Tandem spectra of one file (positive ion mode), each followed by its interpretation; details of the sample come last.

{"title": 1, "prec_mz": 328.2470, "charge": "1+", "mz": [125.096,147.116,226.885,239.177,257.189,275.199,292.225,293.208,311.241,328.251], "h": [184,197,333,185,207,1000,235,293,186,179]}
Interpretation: Main product ions: 292.225 C18H30NO2+, 275.199 C18H27O2+, 257.189 C18H25O+. The ion is C18H34NO4+. Retention time: 5.1 min.

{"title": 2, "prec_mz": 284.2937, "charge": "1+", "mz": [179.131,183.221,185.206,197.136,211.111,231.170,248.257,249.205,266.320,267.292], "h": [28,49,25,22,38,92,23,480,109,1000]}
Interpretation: The ion is C18H38NO+. Retention time: 12.9 min.

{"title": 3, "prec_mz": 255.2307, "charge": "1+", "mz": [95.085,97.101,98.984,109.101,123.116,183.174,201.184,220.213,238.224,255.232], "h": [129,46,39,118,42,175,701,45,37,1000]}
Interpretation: Peaks explained: 201.184 C12H25O2+, 183.174 C12H23O+. The ion is C16H31O2+. Retention time: 20.5 min.

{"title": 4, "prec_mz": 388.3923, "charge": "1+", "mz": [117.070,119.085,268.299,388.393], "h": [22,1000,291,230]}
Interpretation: Main product ions: 268.299 C18H38N+, 119.085 C9H11+. The ion is C27H50N+. Retention time: 22.1 min.

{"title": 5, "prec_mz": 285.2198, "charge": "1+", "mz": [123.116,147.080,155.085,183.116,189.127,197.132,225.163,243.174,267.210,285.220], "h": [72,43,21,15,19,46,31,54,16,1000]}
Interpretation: Main product ions: 243.174 C17H23O+, 225.163 C17H21+, 197.132 C15H17+, 155.085 C12H11+, 147.080 C10H11O+, 123.116 C9H15+. The ion is C20H29O+. Retention time: 23.4 min.

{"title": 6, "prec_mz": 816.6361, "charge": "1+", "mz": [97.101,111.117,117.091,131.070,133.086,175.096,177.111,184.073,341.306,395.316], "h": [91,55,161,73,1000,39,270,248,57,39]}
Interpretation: Likely formula C42H86O13 ([M+NH4]+, ion C42H90NO13+). Retention time: 30.7 min.
Ranked candidates for C42H86O13 [M+NH4]+: 0.49 CCCCCCCCCCCCCCCCCCOCCOCCOCCOCCOCCOCCOCCOCCOCCOCCOCCOCCO | 0.51 something else

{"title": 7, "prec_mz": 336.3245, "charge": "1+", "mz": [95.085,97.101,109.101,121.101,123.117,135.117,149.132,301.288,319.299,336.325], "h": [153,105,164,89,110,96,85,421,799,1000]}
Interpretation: The ion is C22H42NO+. Retention time: 31.1 min.

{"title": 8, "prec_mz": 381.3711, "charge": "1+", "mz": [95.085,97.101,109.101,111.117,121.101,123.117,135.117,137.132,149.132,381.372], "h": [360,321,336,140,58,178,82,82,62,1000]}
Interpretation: Likely formula C25H48O2 ([M+H]+, ion C25H49O2+). Retention time: 37.9 min.

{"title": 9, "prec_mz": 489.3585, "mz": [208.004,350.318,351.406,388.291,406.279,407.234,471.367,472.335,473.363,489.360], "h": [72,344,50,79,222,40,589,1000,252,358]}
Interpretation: Not annotated. Retention time: 41.4 min.

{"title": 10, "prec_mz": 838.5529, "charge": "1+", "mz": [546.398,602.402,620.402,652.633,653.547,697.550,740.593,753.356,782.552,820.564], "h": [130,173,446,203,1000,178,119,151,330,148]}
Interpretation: Lipid: PS 40:5 (C46H80NO10P, [M+H]+). Retention time: 41.6 min.

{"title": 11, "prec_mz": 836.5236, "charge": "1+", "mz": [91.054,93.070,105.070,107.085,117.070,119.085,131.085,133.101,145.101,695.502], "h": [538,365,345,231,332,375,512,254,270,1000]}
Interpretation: Main product ions: 131.085 C10H11+, 91.054 C7H7+. The ion is C49H75NO8P+. Retention time: 47.9 min.

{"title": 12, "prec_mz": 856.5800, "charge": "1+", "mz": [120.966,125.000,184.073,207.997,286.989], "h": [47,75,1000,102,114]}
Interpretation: [M+H]+ of PC 42:9, C50H82NO8P (rule-based lipid annotation). Retention time: 48.1 min.

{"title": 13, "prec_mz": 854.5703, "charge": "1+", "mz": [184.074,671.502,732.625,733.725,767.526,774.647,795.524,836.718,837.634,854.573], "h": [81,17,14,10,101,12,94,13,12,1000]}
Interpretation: phosphatidylcholine; PC 42:10; C50H80NO8P; [M+H]+. Retention time: 48.5 min.

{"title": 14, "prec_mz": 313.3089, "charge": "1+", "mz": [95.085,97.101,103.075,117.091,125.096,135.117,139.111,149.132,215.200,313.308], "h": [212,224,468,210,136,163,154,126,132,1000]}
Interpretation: Main product ions: 103.075 C5H11O2+, 97.101 C7H13+. The ion is C20H41O2+. Class: Fatty Acyls. Retention time: 48.5 min.

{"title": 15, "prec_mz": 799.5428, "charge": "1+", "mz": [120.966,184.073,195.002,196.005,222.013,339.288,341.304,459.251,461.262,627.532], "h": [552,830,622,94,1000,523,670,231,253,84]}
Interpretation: Not annotated. Retention time: 51.1 min.

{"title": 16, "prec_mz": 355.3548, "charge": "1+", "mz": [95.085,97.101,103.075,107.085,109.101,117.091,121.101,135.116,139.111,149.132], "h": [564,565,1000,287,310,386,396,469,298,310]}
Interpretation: Peaks explained: 135.116 C10H15+, 103.075 C5H11O2+, 97.101 C7H13+, 95.085 C7H11+. The ion is C23H47O2+. Class: Fatty Acyls. Retention time: 56.1 min.

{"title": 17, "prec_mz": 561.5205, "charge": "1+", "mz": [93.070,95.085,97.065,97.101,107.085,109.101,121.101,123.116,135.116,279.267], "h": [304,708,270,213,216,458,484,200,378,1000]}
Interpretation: Tentative composition C37H69O3+. Retention time: 57.4 min.

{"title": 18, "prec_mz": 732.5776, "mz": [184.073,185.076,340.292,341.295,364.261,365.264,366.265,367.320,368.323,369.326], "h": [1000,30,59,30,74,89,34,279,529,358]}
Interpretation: Unknown. Retention time: 59.8 min.

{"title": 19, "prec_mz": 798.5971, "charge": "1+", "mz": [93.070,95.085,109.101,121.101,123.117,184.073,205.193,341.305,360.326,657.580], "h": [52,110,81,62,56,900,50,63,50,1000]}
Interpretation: Main product ions: 657.580 C43H77O4+, 341.305 C21H41O3+, 184.073 C5H15NO4P+, 121.101 C9H13+, 109.101 C8H13+, 95.085 C7H11+. The ion is C45H85NO8P+. Class: Glycerophospholipids. Retention time: 60.0 min.

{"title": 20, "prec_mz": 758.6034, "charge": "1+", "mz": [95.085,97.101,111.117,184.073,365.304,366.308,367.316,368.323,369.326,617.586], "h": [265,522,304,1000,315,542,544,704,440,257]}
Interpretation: Level 4: C43H85NO7P+. Retention time: 60.6 min.

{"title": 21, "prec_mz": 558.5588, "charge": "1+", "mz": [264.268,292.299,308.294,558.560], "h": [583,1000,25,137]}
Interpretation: Main product ions: 292.299 C20H38N+, 264.268 C18H34N+. The ion is C38H72NO+. Retention time: 61.5 min.

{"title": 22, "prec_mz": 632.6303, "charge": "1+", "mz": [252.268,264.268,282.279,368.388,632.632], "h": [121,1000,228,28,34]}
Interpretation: The ion is C42H82NO2+. Class: Sphingolipids. Retention time: 63.4 min.

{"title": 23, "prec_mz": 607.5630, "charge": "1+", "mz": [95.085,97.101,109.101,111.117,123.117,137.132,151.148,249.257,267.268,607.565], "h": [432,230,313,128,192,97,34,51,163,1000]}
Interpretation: Assigned ions: 109.101 C8H13+, 97.101 C7H13+, 95.085 C7H11+. The ion is C39H75O4+. Class: Glycerolipids. Retention time: 65.2 min.

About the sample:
Source: Mus musculus
MS platform: LTQ Orbitrap Velos
Study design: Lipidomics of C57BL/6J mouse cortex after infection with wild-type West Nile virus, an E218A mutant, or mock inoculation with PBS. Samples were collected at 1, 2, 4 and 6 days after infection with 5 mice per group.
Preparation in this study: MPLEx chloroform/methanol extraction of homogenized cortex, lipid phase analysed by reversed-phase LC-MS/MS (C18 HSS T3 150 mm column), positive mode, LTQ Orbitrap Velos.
Run details: time: 4 days; material: brain cortex; strain: C57BL/6J; treatment: wild-type West Nile virus; method: LC-MS/MS lipidomics, positive mode, C18 150 mm; extract: MPLEx chloroform/methanol, lipid phase
Title: Mouse cortex lipidome response to West Nile Virus
